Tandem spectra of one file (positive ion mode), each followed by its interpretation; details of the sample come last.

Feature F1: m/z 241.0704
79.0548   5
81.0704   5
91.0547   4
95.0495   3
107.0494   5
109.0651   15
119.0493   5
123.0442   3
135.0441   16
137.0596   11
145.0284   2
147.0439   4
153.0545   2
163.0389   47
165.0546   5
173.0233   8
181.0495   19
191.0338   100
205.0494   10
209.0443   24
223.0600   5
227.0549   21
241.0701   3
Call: Fragments: 191.0338 C10H7O4+, 163.0389 C9H7O3+. C11H13O6+; most likely C11H12O6 as [M+H]+. No structure assigned. tR 2.7 min.

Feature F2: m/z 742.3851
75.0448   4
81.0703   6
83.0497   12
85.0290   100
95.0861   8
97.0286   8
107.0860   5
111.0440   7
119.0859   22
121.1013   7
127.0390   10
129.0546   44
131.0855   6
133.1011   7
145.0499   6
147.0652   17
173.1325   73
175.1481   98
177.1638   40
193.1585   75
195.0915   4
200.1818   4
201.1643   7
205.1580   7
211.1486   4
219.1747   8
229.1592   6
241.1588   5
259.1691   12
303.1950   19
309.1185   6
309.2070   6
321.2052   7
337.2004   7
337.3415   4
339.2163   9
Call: Peaks explained: 193.1585 C13H21O+, 175.1481 C13H19+, 85.0290 C4H5O2+. C33H60NO17+; most likely C33H56O17 as [M+NH4]+. No structure assigned. tR 2.9 min.

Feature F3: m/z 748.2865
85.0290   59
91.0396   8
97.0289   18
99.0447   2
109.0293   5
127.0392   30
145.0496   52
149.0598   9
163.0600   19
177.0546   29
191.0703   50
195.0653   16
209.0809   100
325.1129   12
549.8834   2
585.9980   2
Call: Fragment formulas: 209.0809 C11H13O4+, 85.0290 C4H5O2+. C29H50NO21+; most likely C29H46O21 as [M+NH4]+. No structure assigned. tR 2.7 min.
Structure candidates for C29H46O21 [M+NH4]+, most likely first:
- COC(=O)C1=COC(OC2OC(COC3OC(CO)C(O)C(O)C3O)C(O)C(O)C2OC2OC(CO)C(O)C(O)C2O)C2C1C(O)CC2(C)O (in silico) 6%
- COC(=O)C1=COC(OC2OC(COC3OC(COC4OC(CO)C(O)C(O)C4O)C(O)C(O)C3O)C(O)C(O)C2O)C2C1C(O)CC2(C)O (in silico) 4%
- COC(=O)C1=COC(OC2OC(COC3OC(CO)C(O)C(O)C3OC3OC(CO)C(O)C(O)C3O)C(O)C(O)C2O)C2C1C(O)CC2(C)O (in silico) 3%
- none of these 87%

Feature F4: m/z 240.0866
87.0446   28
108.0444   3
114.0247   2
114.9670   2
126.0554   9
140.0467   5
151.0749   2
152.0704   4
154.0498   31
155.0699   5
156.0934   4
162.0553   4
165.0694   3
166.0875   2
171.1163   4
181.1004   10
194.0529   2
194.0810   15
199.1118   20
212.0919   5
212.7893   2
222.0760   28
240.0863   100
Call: C11H14NO5+; most likely C11H13NO5 as [M+H]+. No structure assigned. tR 2.7 min.

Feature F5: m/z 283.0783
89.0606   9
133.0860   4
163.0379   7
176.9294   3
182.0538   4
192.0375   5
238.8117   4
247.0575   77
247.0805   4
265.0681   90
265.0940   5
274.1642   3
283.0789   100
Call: C11H16NaO7+; most likely C11H16O7 as [M+Na]+. No structure assigned. tR 2.8 min.

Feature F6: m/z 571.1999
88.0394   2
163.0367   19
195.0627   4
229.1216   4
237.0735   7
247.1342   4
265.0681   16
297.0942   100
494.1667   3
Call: Assigned ions: 297.0942 C12H18NaO7+, 265.0681 C11H14NaO6+, 237.0735 C10H14NaO5+, 163.0367 C7H8NaO3+. Ion formula C24H36NaO14+; adduct and structure open. tR 2.7 min.

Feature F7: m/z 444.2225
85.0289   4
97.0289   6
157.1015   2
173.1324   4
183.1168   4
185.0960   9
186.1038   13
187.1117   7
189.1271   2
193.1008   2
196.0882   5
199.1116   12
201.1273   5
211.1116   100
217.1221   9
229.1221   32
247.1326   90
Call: C21H34NO9+; most likely C21H30O9 as [M+NH4]+. No structure assigned. tR 2.8 min.

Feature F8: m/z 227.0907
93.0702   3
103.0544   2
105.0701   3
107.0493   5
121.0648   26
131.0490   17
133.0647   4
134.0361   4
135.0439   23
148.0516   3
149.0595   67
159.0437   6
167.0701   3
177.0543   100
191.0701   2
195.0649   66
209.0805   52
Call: C11H15O5+; most likely C11H14O5 as [M+H]+. No structure assigned. tR 2.8 min.
Structure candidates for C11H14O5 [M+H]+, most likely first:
- Genipin, COC(=O)C1=COC(O)C2C(CO)=CCC12 30%
- COC1OC=C(C(=O)O)C2CC=C(CO)C12 6%
- COC(=O)C1=COC(O)C2C(C)C(=O)CC12 (in silico) 5%
- COC(=O)C1=COC2(O)OCC3CCC1C32 5%
- COC(=O)C1=COC2OCC3C(O)CC1C23 5%
- none of these 49%

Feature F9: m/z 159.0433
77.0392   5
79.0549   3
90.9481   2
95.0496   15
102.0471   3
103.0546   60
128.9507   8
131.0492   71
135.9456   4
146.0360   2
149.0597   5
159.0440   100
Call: Ion formula C10H7O2+; adduct and structure open. tR 2.8 min.
Structure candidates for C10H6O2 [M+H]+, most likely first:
- 1,4-Naphthoquinone, O=C1C=CC(=O)c2ccccc21 30%
- 1,2-Naphthoquinone, O=C1C=Cc2ccccc2C1=O 21%
- 3-methylideneindene-1,2-dione, C=C1C(=O)C(=O)c2ccccc21 3%
- none of these 46%

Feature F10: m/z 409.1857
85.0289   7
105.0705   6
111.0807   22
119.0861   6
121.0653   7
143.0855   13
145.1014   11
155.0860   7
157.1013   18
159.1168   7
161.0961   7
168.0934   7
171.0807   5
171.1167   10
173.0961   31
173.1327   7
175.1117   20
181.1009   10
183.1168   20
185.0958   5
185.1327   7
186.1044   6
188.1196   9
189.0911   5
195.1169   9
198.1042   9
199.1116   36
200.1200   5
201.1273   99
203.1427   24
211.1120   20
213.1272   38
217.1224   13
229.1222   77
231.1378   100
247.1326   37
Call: Ion formula C21H29O8+; adduct and structure open. tR 2.7 min.
Structure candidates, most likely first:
- CC1=C(COC2OC(CO)C(O)C(O)C2O)C2=C(C)C3(CC3)C(C)(O)C(=O)C2=C1 as [M+H]+ (in silico) 7%
- Cc1c(CCOC2OC(CO)C(O)C(O)C2O)c(CO)cc2c1C(=O)C(C)(C)C2O as [M+H-H2O]+ 5%
- CC1=C(COC2COC(O)(CO)C(O)C2O)C2=C(C)C3(CC3)C(C)(O)C(=O)C2=C1 as [M+H]+ 3%
- none of these 85%

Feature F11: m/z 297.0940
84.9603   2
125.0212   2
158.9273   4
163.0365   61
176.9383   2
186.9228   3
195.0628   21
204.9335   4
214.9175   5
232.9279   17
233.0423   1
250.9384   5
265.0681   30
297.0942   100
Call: Peaks explained: 265.0681 C11H14NaO6+, 195.0628 C8H12NaO4+, 163.0365 C7H8NaO3+. C12H18NaO7+; most likely C12H18O7 as [M+Na]+. No structure assigned. tR 2.7 min.

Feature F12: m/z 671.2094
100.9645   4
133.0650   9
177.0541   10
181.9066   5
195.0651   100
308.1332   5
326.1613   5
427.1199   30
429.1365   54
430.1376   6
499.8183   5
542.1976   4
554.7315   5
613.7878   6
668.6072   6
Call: No confident match or formula. tR 2.9 min.

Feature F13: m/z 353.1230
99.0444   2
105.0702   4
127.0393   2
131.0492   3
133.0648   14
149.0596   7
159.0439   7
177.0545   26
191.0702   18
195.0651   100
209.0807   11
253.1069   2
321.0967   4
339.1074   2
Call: Ion formula C17H21O8+; adduct and structure open. tR 2.8 min.

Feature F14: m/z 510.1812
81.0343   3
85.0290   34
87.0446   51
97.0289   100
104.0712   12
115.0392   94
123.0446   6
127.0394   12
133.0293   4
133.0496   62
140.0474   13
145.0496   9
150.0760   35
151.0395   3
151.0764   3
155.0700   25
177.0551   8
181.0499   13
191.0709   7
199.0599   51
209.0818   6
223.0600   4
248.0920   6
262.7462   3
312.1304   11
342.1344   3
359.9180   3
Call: Fragment formulas: 199.0599 C9H11O5+, 150.0760 C5H12NO4+, 133.0496 C5H9O4+, 115.0392 C5H7O3+, 97.0289 C5H5O2+, 87.0446 C4H7O2+. Ion formula C20H32NO14+; adduct and structure open. tR 2.8 min.

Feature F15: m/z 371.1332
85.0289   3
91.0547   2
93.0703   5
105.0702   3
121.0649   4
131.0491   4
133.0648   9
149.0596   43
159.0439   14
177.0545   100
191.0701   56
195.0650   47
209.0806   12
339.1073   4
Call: Fragment formulas: 209.0806 C11H13O4+, 195.0650 C10H11O4+, 191.0701 C11H11O3+, 177.0545 C10H9O3+, 159.0439 C10H7O2+, 149.0596 C9H9O2+. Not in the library, but it fragments like Dehydrologanin (COC(=O)C1=COC(OC2OC(CO)C(O)C(O)C2O)C2C(C)C(=O)CC12) offset by -18.0106 = -H2O. 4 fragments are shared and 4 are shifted. That gives C17H23O9+. The link is tentative. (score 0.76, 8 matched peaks). tR 2.8 min.

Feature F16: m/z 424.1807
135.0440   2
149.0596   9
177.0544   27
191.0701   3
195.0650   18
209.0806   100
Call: C17H30NO11+; most likely C17H26O11 as [M+NH4]+. No structure assigned. tR 2.8 min.
Structure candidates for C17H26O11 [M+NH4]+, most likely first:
- Ipolamiide, COC(=O)C1=COC(OC2OC(CO)C(O)C(O)C2O)C2C(C)(O)CCC12O 29%
- 5,9-epi-penstemoside, COC(=O)C1=COC(OC2OC(CO)C(O)C(O)C2O)C2C(C)CC(O)C12O 6%
- Shanzhiside methyl ester, COC(=O)C1=COC(OC2OC(CO)C(O)C(O)C2O)C2C1C(O)CC2(C)O 6%
- none of these 59%

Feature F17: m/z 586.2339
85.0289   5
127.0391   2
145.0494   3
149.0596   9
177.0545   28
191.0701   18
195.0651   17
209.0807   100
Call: C23H40NO16+; most likely C23H36O16 as [M+NH4]+. No structure assigned. tR 2.8 min.
Structure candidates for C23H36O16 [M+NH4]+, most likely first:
- COC(=O)C1=COC(OC2OC(COC3OC(CO)C(O)C(O)C3O)C(O)C(O)C2O)C2C(C)(O)CCC12O 12%
- COC(=O)C1=COC(OC2OC(COC3OC(CO)C(O)C(O)C3O)C(O)C(O)C2O)C2C(C)C(O)CC12O 6%
- none of these 82%

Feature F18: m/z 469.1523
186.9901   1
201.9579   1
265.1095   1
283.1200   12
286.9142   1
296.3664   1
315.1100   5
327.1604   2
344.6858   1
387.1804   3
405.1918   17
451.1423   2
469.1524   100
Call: Unassigned. tR 2.8 min.

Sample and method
Organism: Stachytarpheta cayennensis
Instrument: Q Exactive
Extract: methanol-water (4:1)
Material: plant
Method: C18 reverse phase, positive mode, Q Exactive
Latitude and longitude as deposited: 21.63 N, 158.04 W
Title: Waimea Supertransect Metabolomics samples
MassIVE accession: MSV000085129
